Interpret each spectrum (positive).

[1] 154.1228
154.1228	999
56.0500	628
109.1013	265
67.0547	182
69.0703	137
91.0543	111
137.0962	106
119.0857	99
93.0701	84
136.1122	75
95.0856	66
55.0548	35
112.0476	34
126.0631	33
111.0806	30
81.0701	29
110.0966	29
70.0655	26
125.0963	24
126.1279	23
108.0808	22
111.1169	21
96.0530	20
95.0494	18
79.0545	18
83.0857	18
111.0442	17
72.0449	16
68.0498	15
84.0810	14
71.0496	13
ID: Ion formula C9H16NO+; adduct and structure open. Retention 149 s.
Assigned peaks: 154.1228 precursor; 137.0962 C9H13O+ (NH3 lost); 136.1122 C9H14N+ (H2O lost); 119.0857 C9H11+ (H2O + NH3 lost); 111.0806 C7H11O+ (C2H5N lost); 110.0966 C7H12N+ (C2H4O lost); 109.1013 C8H13+ (CH3NO lost); 95.0856 C7H11+ (C2H5NO lost); 93.0701 C7H9+ (C2H7NO lost); 91.0543 C7H7+ (C2H9NO lost); 81.0701 C6H9+ (C3H7NO lost); 70.0655 C4H8N+ (C5H8O lost); 69.0703 C5H9+ (C4H7NO lost); 67.0547 C5H7+ (C4H9NO lost); 56.0500 C3H6N+ (C6H10O lost); 55.0548 C4H7+ (C5H9NO lost)
Structure candidates for C9H17NO2 [M+H-H2O]+, most likely first: gabapentin, NCC1(CC(=O)O)CCCCC1 0.11; 9-iminononanoic acid, N=CCCCCCCCC(=O)O 0.04; none of these 0.85

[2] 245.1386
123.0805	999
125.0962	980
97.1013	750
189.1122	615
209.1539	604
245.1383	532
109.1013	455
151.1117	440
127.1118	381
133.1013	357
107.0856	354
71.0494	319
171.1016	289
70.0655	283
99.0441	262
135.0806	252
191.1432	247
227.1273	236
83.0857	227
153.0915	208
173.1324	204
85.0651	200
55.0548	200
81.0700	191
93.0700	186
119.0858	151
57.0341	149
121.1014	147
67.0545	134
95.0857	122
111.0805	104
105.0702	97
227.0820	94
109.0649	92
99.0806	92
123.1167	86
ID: C12H21O5+ fits the precursor and fragments; [M+H]+ of C12H20O5. Structure not assigned. Retention 150 s.
Assigned peaks: 245.1383 precursor; 227.1273 C12H19O4+ (H2O lost); 189.1122 C9H17O4+ (C3H4O lost); 171.1016 C9H15O3+ (C3H6O2 lost); 153.0915 C9H13O2+ (C3H8O3 lost); 151.1117 C10H15O+ (C2H6O4 lost); 135.0806 C9H11O+ (C3H10O4 lost); 133.1013 C10H13+ (C2H8O5 lost); 127.1118 C8H15O+ (C4H6O4 lost); 125.0962 C8H13O+ (C4H8O4 lost); 123.1167 C9H15+ (C3H6O5 lost); 123.0805 C8H11O+ (C4H10O4 lost); 121.1014 C9H13+ (C3H8O5 lost); 119.0858 C9H11+ (C3H10O5 lost); 111.0805 C7H11O+ (C5H10O4 lost); 109.1013 C8H13+ (C4H8O5 lost); 109.0649 C7H9O+ (C5H12O4 lost); 107.0856 C8H11+ (C4H10O5 lost); 105.0702 C8H9+ (C4H12O5 lost); 99.0806 C6H11O+ (C6H10O4 lost); 99.0441 C5H7O2+ (C7H14O3 lost); 97.1013 C7H13+ (C5H8O5 lost); 95.0857 C7H11+ (C5H10O5 lost); 93.0700 C7H9+ (C5H12O5 lost); 85.0651 C5H9O+ (C7H12O4 lost); 83.0857 C6H11+ (C6H10O5 lost); 81.0700 C6H9+ (C6H12O5 lost); 71.0494 C4H7O+ (C8H14O4 lost); 67.0545 C5H7+ (C7H14O5 lost); 57.0341 C3H5O+ (C9H16O4 lost); 55.0548 C4H7+ (C8H14O5 lost)

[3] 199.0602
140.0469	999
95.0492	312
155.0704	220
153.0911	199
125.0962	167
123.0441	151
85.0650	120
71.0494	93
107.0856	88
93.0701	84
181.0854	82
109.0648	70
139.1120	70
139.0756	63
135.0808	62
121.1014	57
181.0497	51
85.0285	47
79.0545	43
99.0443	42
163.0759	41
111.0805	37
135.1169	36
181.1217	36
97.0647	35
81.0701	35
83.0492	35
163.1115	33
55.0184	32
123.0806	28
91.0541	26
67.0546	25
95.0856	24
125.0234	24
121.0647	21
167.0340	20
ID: C9H11O5+; most likely C9H10O5 as [M+H]+. No structure assigned. Likely class: Benzene and substituted derivatives. Retention 148 s.
Assigned peaks: 181.0497 C9H9O4+ (H2O lost); 155.0704 C8H11O3+ (CO2 lost); 140.0469 C7H8O3+•; 123.0441 C7H7O2+ (C2H4O3 lost); 109.0648 C7H9O+ (C2H2O4 lost); 99.0443 C5H7O2+ (C4H4O3 lost); 95.0492 C6H7O+ (C3H4O4 lost); 93.0701 C7H9+ (C2H2O5 lost); 85.0650 C5H9O+ (C4H2O4 lost); 85.0285 C4H5O2+ (C5H6O3 lost); 79.0545 C6H7+ (C3H4O5 lost); 71.0494 C4H7O+ (C5H4O4 lost)
Structure candidates for C9H10O5 [M+H]+, most likely first: Syringic acid, COc1cc(C(=O)O)cc(OC)c1O 0.30; 3-Hydroxy-4,5-dimethoxybenzoic acid, COc1cc(C(=O)O)cc(O)c1OC 0.17; none of these 0.53

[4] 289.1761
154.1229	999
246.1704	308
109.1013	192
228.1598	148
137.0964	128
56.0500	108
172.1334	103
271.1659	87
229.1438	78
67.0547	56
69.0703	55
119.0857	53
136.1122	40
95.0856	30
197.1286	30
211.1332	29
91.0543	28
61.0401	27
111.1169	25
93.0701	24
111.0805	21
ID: C13H25N2O5+; most likely C13H24N2O5 as [M+H]+. No structure assigned. Retention 147 s.
Assigned peaks: 271.1659 C13H23N2O4+ (H2O lost); 246.1704 C12H24NO4+ (HNCO lost); 229.1438 C12H21O4+ (CH4N2O lost); 228.1598 C12H22NO3+ (CH3NO2 lost); 172.1334 C9H18NO2+ (C4H7NO3 lost); 154.1229 C9H16NO+ (C4H9NO4 lost); 137.0964 C9H13O+ (C4H12N2O4 lost); 136.1122 C9H14N+ (C4H11NO5 lost); 119.0857 C9H11+ (C4H14N2O5 lost); 109.1013 C8H13+ (C5H12N2O5 lost); 69.0703 C5H9+; 67.0547 C5H7+; 56.0500 C3H6N+

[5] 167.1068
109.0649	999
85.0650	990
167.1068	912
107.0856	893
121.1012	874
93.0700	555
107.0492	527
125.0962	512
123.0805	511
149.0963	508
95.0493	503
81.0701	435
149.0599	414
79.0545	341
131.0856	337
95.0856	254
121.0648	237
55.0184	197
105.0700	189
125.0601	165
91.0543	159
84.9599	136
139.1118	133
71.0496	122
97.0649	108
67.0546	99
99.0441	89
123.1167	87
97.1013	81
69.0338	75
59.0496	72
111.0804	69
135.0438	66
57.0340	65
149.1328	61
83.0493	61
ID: Ion formula C10H15O2+; adduct and structure open. Retention 145 s.
Assigned peaks: 167.1068 precursor; 149.0963 C10H13O+ (H2O lost); 139.1118 C9H15O+ (CO lost); 131.0856 C10H11+ (2 H2O lost); 125.0962 C8H13O+ (C2H2O lost); 125.0601 C7H9O2+ (C3H6 lost); 123.1167 C9H15+ (CO2 lost); 123.0805 C8H11O+ (C2H4O lost); 121.1012 C9H13+ (CH2O2 lost); 121.0648 C8H9O+ (C2H6O lost); 111.0804 C7H11O+ (C3H4O lost); 109.0649 C7H9O+ (C3H6O lost); 107.0856 C8H11+ (C2H4O2 lost); 107.0492 C7H7O+ (C3H8O lost); 105.0700 C8H9+ (C2H6O2 lost); 99.0441 C5H7O2+ (C5H8 lost); 97.1013 C7H13+ (C3H2O2 lost); 97.0649 C6H9O+ (C4H6O lost); 95.0856 C7H11+ (C3H4O2 lost); 95.0493 C6H7O+ (C4H8O lost); 93.0700 C7H9+ (C3H6O2 lost); 91.0543 C7H7+ (C3H8O2 lost); 85.0650 C5H9O+ (C5H6O lost); 83.0493 C5H7O+ (C5H8O lost); 81.0701 C6H9+ (C4H6O2 lost); 79.0545 C6H7+ (C4H8O2 lost); 71.0496 C4H7O+ (C6H8O lost); 69.0338 C4H5O+ (C6H10O lost); 67.0546 C5H7+ (C5H8O2 lost); 59.0496 C3H7O+ (C7H8O lost); 57.0340 C3H5O+ (C7H10O lost); 55.0184 C3H3O+ (C7H12O lost)

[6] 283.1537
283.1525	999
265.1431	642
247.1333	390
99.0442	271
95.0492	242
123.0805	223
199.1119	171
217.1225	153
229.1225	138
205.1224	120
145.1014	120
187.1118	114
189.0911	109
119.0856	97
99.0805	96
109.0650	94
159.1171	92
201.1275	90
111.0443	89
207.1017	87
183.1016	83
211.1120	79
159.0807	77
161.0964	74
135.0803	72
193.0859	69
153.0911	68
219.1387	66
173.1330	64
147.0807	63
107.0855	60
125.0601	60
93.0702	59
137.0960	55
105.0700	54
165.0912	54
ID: Not annotated. Retention 145 s.

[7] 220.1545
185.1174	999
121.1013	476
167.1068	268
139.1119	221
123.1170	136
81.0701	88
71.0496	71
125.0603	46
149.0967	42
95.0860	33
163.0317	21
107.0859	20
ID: C10H22NO4+; most likely C10H18O4 as [M+NH4]+. No structure assigned. Retention 144 s.
Assigned peaks: 185.1174 C10H17O3+ (H2O + NH3 lost); 167.1068 C10H15O2+ (2 H2O + NH3 lost); 149.0967 C10H13O+ (H9NO3 lost); 139.1119 C9H15O+ (CH7NO3 lost); 125.0603 C7H9O2+ (C3H13NO2 lost); 123.1170 C9H15+ (CH7NO4 lost); 121.1013 C9H13+ (CH9NO4 lost); 81.0701 C6H9+ (C4H13NO4 lost); 71.0496 C4H7O+ (C6H15NO3 lost)

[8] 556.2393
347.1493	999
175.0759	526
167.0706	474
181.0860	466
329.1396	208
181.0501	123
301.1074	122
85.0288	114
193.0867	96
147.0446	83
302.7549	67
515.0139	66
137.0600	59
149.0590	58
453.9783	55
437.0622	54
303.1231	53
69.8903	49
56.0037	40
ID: C26H38NO12+; most likely C26H34O12 as [M+NH4]+. No structure assigned. Likely class: 2-arylbenzofuran flavonoids. Retention 145 s.
Assigned peaks: 347.1493 C19H23O6+; 329.1396 C19H21O5+; 303.1231 C17H19O5+; 301.1074 C17H17O5+; 193.0867 C11H13O3+; 181.0860 C10H13O3+; 181.0501 C9H9O4+; 175.0759 C11H11O2+; 167.0706 C9H11O3+; 149.0590 C9H9O2+; 147.0446 C9H7O2+; 137.0600 C8H9O2+; 85.0288 C4H5O2+

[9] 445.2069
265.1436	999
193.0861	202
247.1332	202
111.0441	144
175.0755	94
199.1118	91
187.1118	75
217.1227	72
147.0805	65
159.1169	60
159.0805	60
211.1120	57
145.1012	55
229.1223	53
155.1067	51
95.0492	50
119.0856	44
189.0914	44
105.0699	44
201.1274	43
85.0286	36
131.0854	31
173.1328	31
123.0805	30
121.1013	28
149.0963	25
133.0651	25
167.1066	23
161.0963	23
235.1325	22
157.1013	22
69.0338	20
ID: C21H32O10, [M+H]+, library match (level 2). SMILES CC(C=CC1(O)C2(C)COC1(C)CC(OC1OC(CO)C(O)C(O)C1O)C2)=CC(=O)O Stereochemistry is not determined. Retention 146 s.
Assigned peaks: 265.1436 C15H21O4+ (C6H12O6 lost); 247.1332 C15H19O3+ (C6H14O7 lost); 229.1223 C15H17O2+; 217.1227 C14H17O2+; 211.1120 C15H15O+; 201.1274 C14H17O+; 199.1118 C14H15O+; 193.0861 C11H13O3+; 189.0914 C12H13O2+; 187.1118 C13H15O+; 175.0755 C11H11O2+; 173.1328 C13H17+; 161.0963 C11H13O+; 159.1169 C12H15+; 159.0805 C11H11O+; 157.1013 C12H13+; 147.0805 C10H11O+; 145.1012 C11H13+; 133.0651 C9H9O+; 131.0854 C10H11+; 123.0805 C8H11O+; 121.1013 C9H13+; 119.0856 C9H11+; 111.0441 C6H7O2+; 105.0699 C8H9+; 95.0492 C6H7O+; 85.0286 C4H5O2+

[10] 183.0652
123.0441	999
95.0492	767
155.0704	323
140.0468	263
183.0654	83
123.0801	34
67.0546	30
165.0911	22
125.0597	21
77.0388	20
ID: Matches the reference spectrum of Syringaldehyde. Formula C9H10O4, ion [M+H]+, structure COc1cc(C=O)cc(OC)c1O. Belongs to Benzenoids / Phenols. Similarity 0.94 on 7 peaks. Retention 151 s.
Assigned peaks: 183.0654 precursor; 155.0704 C8H11O3+ (CO lost); 140.0468 C7H8O3+•; 123.0441 C7H7O2+ (C2H4O2 lost); 95.0492 C6H7O+ (C3H4O3 lost); 77.0388 C6H5+ phenyl; 67.0546 C5H7+ (C4H4O4 lost)

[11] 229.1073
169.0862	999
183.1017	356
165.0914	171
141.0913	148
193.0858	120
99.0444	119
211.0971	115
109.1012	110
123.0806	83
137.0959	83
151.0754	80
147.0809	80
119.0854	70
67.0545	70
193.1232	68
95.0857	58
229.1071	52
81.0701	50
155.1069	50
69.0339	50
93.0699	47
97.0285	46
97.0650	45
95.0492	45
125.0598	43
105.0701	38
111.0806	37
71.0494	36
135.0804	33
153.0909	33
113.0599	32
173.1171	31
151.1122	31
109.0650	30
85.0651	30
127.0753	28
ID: C11H17O5+; most likely C11H16O5 as [M+H]+. No structure assigned. Retention 148 s.
Assigned peaks: 229.1071 precursor; 211.0971 C11H15O4+ (H2O lost); 193.0858 C11H13O3+ (2 H2O lost); 183.1017 C10H15O3+ (CH2O2 lost); 169.0862 C9H13O3+ (C2H4O2 lost); 165.0914 C10H13O2+ (CH2O2 + H2O lost); 155.1069 C9H15O2+ (C2H2O3 lost); 151.0754 C9H11O2+ (C2H6O3 lost); 147.0809 C10H11O+ (CH6O4 lost); 141.0913 C8H13O2+ (C3H4O3 lost); 137.0959 C9H13O+ (C2H4O4 lost); 125.0598 C7H9O2+ (C4H8O3 lost); 123.0806 C8H11O+ (C3H6O4 lost); 119.0854 C9H11+ (C2H6O5 lost); 109.1012 C8H13+ (C3H4O5 lost); 99.0444 C5H7O2+ (C6H10O3 lost); 97.0650 C6H9O+ (C5H8O4 lost); 97.0285 C5H5O2+ (C6H12O3 lost); 95.0857 C7H11+ (C4H6O5 lost); 95.0492 C6H7O+ (C5H10O4 lost); 93.0699 C7H9+ (C4H8O5 lost); 81.0701 C6H9+ (C5H8O5 lost); 69.0339 C4H5O+ (C7H12O4 lost); 67.0545 C5H7+ (C6H10O5 lost)

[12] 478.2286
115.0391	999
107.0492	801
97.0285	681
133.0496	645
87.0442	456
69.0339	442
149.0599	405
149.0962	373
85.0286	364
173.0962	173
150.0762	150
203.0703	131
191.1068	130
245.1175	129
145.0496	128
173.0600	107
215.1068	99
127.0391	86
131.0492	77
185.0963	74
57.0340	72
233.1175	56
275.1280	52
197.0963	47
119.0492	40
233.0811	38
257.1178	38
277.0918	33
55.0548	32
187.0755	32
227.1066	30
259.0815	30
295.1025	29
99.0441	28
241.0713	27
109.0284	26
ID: [M+NH4]+ of C21H32O11; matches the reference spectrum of CC(CCc1ccc(O)cc1)OC1OC(COC2OCC(O)(CO)C2O)C(O)C(O)C1O. Stereochemistry is not determined. Retention 148 s.
Assigned peaks: 245.1175 C15H17O3+; 233.1175 C14H17O3+; 233.0811 C13H13O4+; 227.1066 C15H15O2+; 215.1068 C14H15O2+; 203.0703 C12H11O3+; 197.0963 C14H13O+; 191.1068 C12H15O2+; 187.0755 C12H11O2+; 185.0963 C13H13O+; 173.0962 C12H13O+; 173.0600 C11H9O2+; 150.0762 C5H12NO4+; 149.0962 C10H13O+; 149.0599 C9H9O2+; 145.0496 C6H9O4+; 133.0496 C5H9O4+; 131.0492 C9H7O+; 127.0391 C6H7O3+; 119.0492 C8H7O+; 115.0391 C5H7O3+; 109.0284 C6H5O2+; 107.0492 C7H7O+; 99.0441 C5H7O2+; 97.0285 C5H5O2+; 87.0442 C4H7O2+; 85.0286 C4H5O2+; 69.0339 C4H5O+; 57.0340 C3H5O+; 55.0548 C4H7+

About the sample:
Source: Homo sapiens
Mass spectrometer: Q Exactive
Sample: material: skin swab
Project: Pharm vs Control Skin study
